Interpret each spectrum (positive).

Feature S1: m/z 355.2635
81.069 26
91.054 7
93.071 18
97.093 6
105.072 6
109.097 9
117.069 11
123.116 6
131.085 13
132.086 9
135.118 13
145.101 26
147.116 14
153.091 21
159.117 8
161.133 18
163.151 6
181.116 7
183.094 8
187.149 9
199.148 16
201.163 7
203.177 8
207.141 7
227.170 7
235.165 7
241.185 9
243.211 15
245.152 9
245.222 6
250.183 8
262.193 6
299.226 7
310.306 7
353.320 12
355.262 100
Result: Ion formula C24H35O2+; adduct and structure open. Retention 9.3 min.

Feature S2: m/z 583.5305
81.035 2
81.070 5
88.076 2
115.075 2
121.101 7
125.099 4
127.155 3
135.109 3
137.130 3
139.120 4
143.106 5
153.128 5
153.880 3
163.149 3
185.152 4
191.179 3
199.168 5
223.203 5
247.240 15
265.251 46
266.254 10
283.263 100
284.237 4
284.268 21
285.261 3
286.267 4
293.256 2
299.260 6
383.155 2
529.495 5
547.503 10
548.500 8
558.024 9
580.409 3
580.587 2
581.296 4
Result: Peaks explained: 283.263 C18H35O2+, 265.251 C18H33O+, 247.240 C18H31+, 121.101 C9H13+. C36H71O5+; most likely C36H70O5 as [M+H]+. No structure assigned. Likely class: Fatty Acyls. Retention 9.6 min.
Chance of each structure for C36H70O5 [M+H]+: 12-(12-hydroxyoctadecanoyloxy)octadecanoic acid, CCCCCCC(O)CCCCCCCCCCC(=O)OC(CCCCCC)CCCCCCCCCCC(=O)O 0.13; 12-(7-hydroxyoctadecanoyloxy)octadecanoic acid, CCCCCCCCCCCC(O)CCCCCC(=O)OC(CCCCCC)CCCCCCCCCCC(=O)O 0.06; none of these 0.81

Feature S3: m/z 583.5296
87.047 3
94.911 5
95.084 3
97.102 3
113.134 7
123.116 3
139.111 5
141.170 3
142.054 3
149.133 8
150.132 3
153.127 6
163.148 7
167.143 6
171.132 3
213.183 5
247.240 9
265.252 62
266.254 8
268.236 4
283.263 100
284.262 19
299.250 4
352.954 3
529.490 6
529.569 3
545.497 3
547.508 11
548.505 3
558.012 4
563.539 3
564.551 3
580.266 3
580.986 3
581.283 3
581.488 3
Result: Peaks explained: 283.263 C18H35O2+, 265.252 C18H33O+. C36H71O5+; most likely C36H70O5 as [M+H]+. No structure assigned. Likely class: Fatty Acyls. Retention 9.6 min.
Chance of each structure for C36H70O5 [M+H]+: 12-(12-hydroxyoctadecanoyloxy)octadecanoic acid, CCCCCCC(O)CCCCCCCCCCC(=O)OC(CCCCCC)CCCCCCCCCCC(=O)O 0.13; 12-(7-hydroxyoctadecanoyloxy)octadecanoic acid, CCCCCCCCCCCC(O)CCCCCC(=O)OC(CCCCCC)CCCCCCCCCCC(=O)O 0.06; none of these 0.81

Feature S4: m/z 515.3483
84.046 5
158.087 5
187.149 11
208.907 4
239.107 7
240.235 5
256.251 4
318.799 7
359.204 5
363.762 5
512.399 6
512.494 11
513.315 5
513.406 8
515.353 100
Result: No annotation. Retention 9.8 min.

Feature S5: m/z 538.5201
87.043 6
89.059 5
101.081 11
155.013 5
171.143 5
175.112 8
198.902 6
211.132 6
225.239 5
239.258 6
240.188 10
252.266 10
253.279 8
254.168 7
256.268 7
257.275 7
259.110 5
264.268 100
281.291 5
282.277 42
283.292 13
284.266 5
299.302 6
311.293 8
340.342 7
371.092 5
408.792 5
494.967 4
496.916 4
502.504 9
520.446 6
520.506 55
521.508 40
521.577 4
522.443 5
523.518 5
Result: Fragments are those of a ceramide. Mass fits Cer 18:1;O2/16:0, C34H67NO3, as [M+H]+. Retention 9.9 min.

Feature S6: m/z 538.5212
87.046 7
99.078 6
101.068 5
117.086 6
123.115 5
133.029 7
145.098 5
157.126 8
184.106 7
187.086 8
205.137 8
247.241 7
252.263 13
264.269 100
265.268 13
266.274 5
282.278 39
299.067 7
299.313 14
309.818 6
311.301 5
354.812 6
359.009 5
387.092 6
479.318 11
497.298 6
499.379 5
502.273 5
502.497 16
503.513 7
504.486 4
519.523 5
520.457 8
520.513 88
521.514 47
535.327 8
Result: Fragment formulas: 502.497 C34H64NO+, 282.278 C18H36NO+, 264.269 C18H34N+, 247.241 C18H31+. Level 3: Cer 18:1;O2/16:0 | C34H67NO3 | [M+H]+. Retention 9.9 min.

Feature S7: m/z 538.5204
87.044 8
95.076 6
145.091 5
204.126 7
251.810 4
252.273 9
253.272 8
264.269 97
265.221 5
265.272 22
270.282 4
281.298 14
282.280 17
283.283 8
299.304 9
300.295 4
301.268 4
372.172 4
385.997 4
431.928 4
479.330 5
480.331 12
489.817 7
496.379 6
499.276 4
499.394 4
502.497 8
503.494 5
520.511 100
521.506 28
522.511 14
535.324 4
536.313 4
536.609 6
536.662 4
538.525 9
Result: Fragment formulas: 502.497 C34H64NO+, 282.280 C18H36NO+, 264.269 C18H34N+, 87.044 C4H7O2+. Head-group and chain ions give ceramide: Cer 18:1;O2/16:0, C34H67NO3, [M+H]+. Retention 9.9 min.

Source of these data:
Source: Homo sapiens
Instrument: maXis impact HD
Sample: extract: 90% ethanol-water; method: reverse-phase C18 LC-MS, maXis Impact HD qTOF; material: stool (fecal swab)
Title: American Gut Phase 1 - Metabolomics
Tags: human, stool, fecal, metabolome
Repository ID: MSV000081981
